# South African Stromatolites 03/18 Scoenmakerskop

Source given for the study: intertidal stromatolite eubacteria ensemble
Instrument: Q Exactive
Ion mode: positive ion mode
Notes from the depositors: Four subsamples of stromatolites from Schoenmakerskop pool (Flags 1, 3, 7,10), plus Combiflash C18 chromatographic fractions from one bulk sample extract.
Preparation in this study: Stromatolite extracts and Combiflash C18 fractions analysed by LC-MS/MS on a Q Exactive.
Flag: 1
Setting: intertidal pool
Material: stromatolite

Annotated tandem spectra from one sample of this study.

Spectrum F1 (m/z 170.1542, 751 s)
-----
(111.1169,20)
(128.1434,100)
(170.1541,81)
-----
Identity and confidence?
Peaks explained: 128.1434 C8H18N+, 111.1169 C8H15+. C10H20NO+; most likely C10H19NO as [M+H]+. No structure assigned.

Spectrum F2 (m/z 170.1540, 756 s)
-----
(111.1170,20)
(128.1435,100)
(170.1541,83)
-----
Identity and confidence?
Fragments: 128.1435 C8H18N+, 111.1170 C8H15+. C10H20NO+; most likely C10H19NO as [M+H]+. No structure assigned.

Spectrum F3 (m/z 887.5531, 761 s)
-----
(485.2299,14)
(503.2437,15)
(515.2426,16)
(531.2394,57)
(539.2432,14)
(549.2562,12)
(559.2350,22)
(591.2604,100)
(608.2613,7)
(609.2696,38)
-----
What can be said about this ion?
Unassigned.

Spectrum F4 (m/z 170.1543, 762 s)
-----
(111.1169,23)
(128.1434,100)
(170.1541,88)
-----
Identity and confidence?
C10H20NO+; most likely C10H19NO as [M+H]+. No structure assigned.

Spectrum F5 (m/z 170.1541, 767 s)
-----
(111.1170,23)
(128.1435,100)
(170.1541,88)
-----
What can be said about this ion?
C10H20NO+; most likely C10H19NO as [M+H]+. No structure assigned.

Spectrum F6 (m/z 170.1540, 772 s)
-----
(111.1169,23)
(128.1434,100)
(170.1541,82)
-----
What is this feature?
Fragment formulas: 128.1434 C8H18N+, 111.1169 C8H15+. C10H20NO+; most likely C10H19NO as [M+H]+. No structure assigned.
Candidates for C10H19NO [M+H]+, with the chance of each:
N-oct-7-enylacetamide, C=CCCCCCCNC(C)=O, p=0.30
other, p=0.70

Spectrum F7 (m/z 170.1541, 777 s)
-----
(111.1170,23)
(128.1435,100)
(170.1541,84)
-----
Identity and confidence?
Assigned ions: 128.1435 C8H18N+, 111.1170 C8H15+. C10H20NO+; most likely C10H19NO as [M+H]+. No structure assigned.
Candidates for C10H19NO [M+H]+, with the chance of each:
N-oct-7-enylacetamide, C=CCCCCCCNC(C)=O, p=0.30
other, p=0.70

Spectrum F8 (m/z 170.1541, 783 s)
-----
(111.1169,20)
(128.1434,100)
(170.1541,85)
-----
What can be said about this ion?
Fragment formulas: 128.1434 C8H18N+, 111.1169 C8H15+. C10H20NO+; most likely C10H19NO as [M+H]+. No structure assigned.
Candidates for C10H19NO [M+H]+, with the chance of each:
N-oct-7-enylacetamide, C=CCCCCCCNC(C)=O, p=0.30
other, p=0.70

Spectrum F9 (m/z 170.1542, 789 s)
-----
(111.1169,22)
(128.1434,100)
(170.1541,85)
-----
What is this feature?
C10H20NO+; most likely C10H19NO as [M+H]+. No structure assigned.

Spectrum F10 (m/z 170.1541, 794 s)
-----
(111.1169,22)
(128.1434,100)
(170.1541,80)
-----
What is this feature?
Fragment formulas: 128.1434 C8H18N+, 111.1169 C8H15+. C10H20NO+; most likely C10H19NO as [M+H]+. No structure assigned.

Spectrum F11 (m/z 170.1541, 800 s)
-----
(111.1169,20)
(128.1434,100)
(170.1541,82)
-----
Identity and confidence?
Fragment formulas: 128.1434 C8H18N+, 111.1169 C8H15+. C10H20NO+; most likely C10H19NO as [M+H]+. No structure assigned.
Candidates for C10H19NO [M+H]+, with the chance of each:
N-oct-7-enylacetamide, C=CCCCCCCNC(C)=O, p=0.30
other, p=0.70

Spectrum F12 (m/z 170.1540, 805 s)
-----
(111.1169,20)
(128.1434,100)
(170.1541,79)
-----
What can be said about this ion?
Fragment formulas: 128.1434 C8H18N+, 111.1169 C8H15+. C10H20NO+; most likely C10H19NO as [M+H]+. No structure assigned.
Candidates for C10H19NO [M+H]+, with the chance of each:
N-oct-7-enylacetamide, C=CCCCCCCNC(C)=O, p=0.30
other, p=0.70

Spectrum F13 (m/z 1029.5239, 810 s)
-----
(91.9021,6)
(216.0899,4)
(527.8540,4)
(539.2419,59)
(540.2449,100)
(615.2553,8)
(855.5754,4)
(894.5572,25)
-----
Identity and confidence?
No annotation.

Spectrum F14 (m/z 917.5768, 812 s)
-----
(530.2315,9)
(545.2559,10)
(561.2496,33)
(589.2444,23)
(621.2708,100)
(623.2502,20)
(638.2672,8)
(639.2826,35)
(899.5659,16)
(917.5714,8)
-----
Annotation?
Unknown.

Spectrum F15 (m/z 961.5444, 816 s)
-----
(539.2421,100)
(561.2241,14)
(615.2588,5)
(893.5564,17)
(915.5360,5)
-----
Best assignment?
Unassigned.

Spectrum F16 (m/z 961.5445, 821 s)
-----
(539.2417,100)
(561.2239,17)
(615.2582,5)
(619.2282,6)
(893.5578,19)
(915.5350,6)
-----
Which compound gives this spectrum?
No confident match or formula.

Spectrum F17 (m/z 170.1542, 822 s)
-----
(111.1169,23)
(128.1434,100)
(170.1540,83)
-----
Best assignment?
Peaks explained: 128.1434 C8H18N+, 111.1169 C8H15+. C10H20NO+; most likely C10H19NO as [M+H]+. No structure assigned.
Candidates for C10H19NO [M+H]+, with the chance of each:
N-oct-7-enylacetamide, C=CCCCCCCNC(C)=O, p=0.30
other, p=0.70
